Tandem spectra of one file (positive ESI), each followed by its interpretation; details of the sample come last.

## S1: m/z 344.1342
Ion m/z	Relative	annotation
147.044	999	C9H7O2+
165.055	590	C9H9O3+
85.029	170	C4H5O2+
119.049	165	C8H7O+
91.055	40	C7H7+
Annotation: Likely formula C15H18O8 ([M+NH4]+, ion C15H22NO8+). Likely class: Organooxygen compounds. Energy setting: 27.5.
Possible structures for C15H18O8 [M+NH4]+ (probability): O=C(O)C=Cc1ccc(OC2OC(CO)C(O)C(O)C2O)cc1 (0.30); Coumaroyl Hexoside, O=C(C=Cc1ccc(O)cc1)OC1OC(CO)C(O)C(O)C1O (0.08); O=C(O)C=Cc1ccccc1OC1OC(CO)C(O)C(O)C1O (0.05); not listed (0.57)

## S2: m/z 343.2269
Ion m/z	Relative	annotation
343.227	999	precursor
105.070	721	C8H9+
95.086	714	C7H11+
145.101	690	C11H13+
163.112	592	C11H15O+
93.070	558	C7H9+
107.086	459	C8H11+
95.050	452	C6H7O+
151.075	400	C9H11O2+
91.055	277	C7H7+
81.071	274	C6H9+
117.070	266	C9H9+
221.154	263	C14H21O2+
67.055	250	C5H7+
123.081	249	C8H11O+
119.086	222	C9H11+
79.055	198	C6H7+
135.081	195	C9H11O+
71.050	174	C4H7O+
133.101	169	C10H13+
121.065	150	C8H9O+
121.102	146	C9H13+
130.078	137	C10H10+•
97.065	135	C6H9O+
325.218	130	C22H29O2+
165.091	129	C10H13O2+
109.065	127	C7H9O+
135.117	123	C10H15+
Annotation: Composition C22H31O3+; not identified further. Energy setting: 27.5.

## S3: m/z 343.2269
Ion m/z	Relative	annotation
343.227	999	precursor
145.101	606	C11H13+
93.071	518	C7H9+
95.086	507	C7H11+
105.070	502	C8H9+
163.112	429	C11H15O+
107.086	392	C8H11+
95.050	365	C6H7O+
151.076	321	C9H11O2+
221.154	265	C14H21O2+
91.055	257	C7H7+
119.086	200	C9H11+
81.071	184	C6H9+
67.055	179	C5H7+
117.070	177	C9H9+
135.081	169	C9H11O+
123.081	163	C8H11O+
71.050	150	C4H7O+
79.055	149	C6H7+
121.065	148	C8H9O+
121.102	140	C9H13+
135.117	140	C10H15+
109.065	129	C7H9O+
165.091	124	C10H13O2+
130.078	123	C10H10+•
133.101	121	C10H13+
325.215	120
55.055	109	C4H7+
Annotation: Composition C22H31O3+; not identified further. Energy setting: 27.5.

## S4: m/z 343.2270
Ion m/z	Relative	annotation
343.227	999	precursor
105.070	639	C8H9+
145.101	621	C11H13+
95.086	612	C7H11+
163.112	529	C11H15O+
107.086	507	C8H11+
93.071	459	C7H9+
95.050	441	C6H7O+
151.075	339
91.055	260	C7H7+
221.154	254
117.070	248	C9H9+
119.086	236	C9H11+
81.071	220	C6H9+
67.055	216	C5H7+
123.081	205	C8H11O+
79.055	189	C6H7+
135.080	188	C9H11O+
165.091	146
135.117	144	C10H15+
97.065	139
55.055	130	C4H7+
71.050	126
121.101	126	C9H13+
109.065	120	C7H9O+
133.101	119	C10H13+
121.065	114	C8H9O+
130.078	95	C10H10+•
Annotation: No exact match. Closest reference: 7-ethenyl-1,4a,7-trimethyl-6-oxo-2,3,4,8,8a,9,10,10a-octahydrophenanthrene-1-carboxylic acid, C=CC1(C)CC2CCC3C(C)(C(=O)O)CCCC3(C)C2=CC1=O ([M+H]+ 317.2111), shifted by +26.0157 (+C2H2). Formula C22H30O3, [M+H]+. The formula is firmer than the structure. Energy setting: 27.5.

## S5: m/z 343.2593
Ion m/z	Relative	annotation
343.260	999	precursor
325.249	159	C18H33N2O3+
259.217	122	C17H27N2+
247.217	114	C16H27N2+
96.081	96	C6H10N+
210.186	93	C13H24NO+
289.228	87	C18H29N2O+
70.066	85	C4H8N+
147.044	72	C9H7O2+
132.066	63	C5H10NO3+
85.029	60	C4H5O2+
236.201	60	C15H26NO+
277.228	60	C17H29N2O+
80.050	49	C5H6N+
60.045	48	C2H6NO+
98.976	47
84.081	44	C5H10N+
83.074	39
110.097	38	C7H12N+
194.191	35	C13H24N+
271.217	35	C18H27N2+
97.029	34	C5H5O2+
69.034	30	C4H5O+
251.213	30	C15H27N2O+
56.966	28
266.212	28	C16H28NO2+
94.066	25	C6H8N+
127.039	24	C6H7O3+
Annotation: Likely formula C18H34N2O4 ([M+H]+, ion C18H35N2O4+). Energy setting: 27.5.

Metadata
Source given for the study: Broussonetia papyrifera
Mass spectrometer: Q Exactive
Data set: Reference metabolome of Broussonetia papyrifera, several tissues, redundant spectra removed
